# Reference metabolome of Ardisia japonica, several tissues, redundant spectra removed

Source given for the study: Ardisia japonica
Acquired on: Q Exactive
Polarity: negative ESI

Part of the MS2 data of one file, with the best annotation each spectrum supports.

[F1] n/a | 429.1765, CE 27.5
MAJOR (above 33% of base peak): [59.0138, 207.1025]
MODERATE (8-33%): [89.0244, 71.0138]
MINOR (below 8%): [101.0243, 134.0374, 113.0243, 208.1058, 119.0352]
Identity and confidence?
The ion is C20H29O10-. Estimated probability 0.97.
Assigned peaks: m/z 59.0138 C2H3O2-; m/z 71.0138 C3H3O2-; m/z 89.0244 C3H5O3-; m/z 101.0243 C4H5O3-; m/z 113.0243 C5H5O3-; m/z 119.0352 C4H7O4-; m/z 207.1025 C12H15O3-

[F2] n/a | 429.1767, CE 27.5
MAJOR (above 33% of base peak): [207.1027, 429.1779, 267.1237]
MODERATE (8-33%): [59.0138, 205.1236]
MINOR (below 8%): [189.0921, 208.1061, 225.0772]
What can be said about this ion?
C20H29O10-; most likely C20H30O10 as [M-H]-. No structure assigned. Estimated probability 0.99.
Assigned peaks: m/z 59.0138 C2H3O2-; m/z 189.0921 C12H13O2-; m/z 205.1236 C13H17O2-; m/z 207.1027 C12H15O3-; m/z 225.0772 C11H13O5-; m/z 267.1237 C14H19O5- (C6H10O5 lost); m/z 429.1779 precursor

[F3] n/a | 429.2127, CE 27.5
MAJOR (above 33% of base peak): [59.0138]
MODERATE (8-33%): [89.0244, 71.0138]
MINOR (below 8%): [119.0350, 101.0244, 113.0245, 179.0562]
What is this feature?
C21H33O9-; most likely C21H34O9 as [M-H]-. No structure assigned. Estimated probability 0.74.
Assigned peaks: m/z 59.0138 C2H3O2-; m/z 71.0138 C3H3O2-; m/z 89.0244 C3H5O3-; m/z 101.0244 C4H5O3-; m/z 113.0245 C5H5O3-; m/z 119.0350 C4H7O4-; m/z 179.0562 C6H11O6-

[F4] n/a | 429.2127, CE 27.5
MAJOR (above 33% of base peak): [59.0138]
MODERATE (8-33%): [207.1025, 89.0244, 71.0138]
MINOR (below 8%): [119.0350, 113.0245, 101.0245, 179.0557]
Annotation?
C21H33O9-; most likely C21H34O9 as [M-H]-. No structure assigned. Estimated probability 0.74.
Assigned peaks: m/z 59.0138 C2H3O2-; m/z 71.0138 C3H3O2-; m/z 89.0244 C3H5O3-; m/z 101.0245 C4H5O3-; m/z 113.0245 C5H5O3-; m/z 119.0350 C4H7O4-; m/z 179.0557 C6H11O6-; m/z 207.1025 C12H15O3-

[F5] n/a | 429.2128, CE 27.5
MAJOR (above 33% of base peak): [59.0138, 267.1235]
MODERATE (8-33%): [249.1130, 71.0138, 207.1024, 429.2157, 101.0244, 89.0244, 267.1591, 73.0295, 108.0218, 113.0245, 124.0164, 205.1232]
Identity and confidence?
The ion is C21H33O9-. Estimated probability 0.97.
Assigned peaks: m/z 59.0138 C2H3O2-; m/z 71.0138 C3H3O2-; m/z 73.0295 C3H5O2-; m/z 89.0244 C3H5O3-; m/z 101.0244 C4H5O3-; m/z 108.0218 C6H4O2-•; m/z 113.0245 C5H5O3-; m/z 124.0164 C6H4O3-•; m/z 205.1232 C13H17O2-; m/z 207.1024 C12H15O3-; m/z 249.1130 C14H17O4- (C7H16O5 lost); m/z 267.1235 C14H19O5- (C7H14O4 lost); m/z 429.2157 precursor
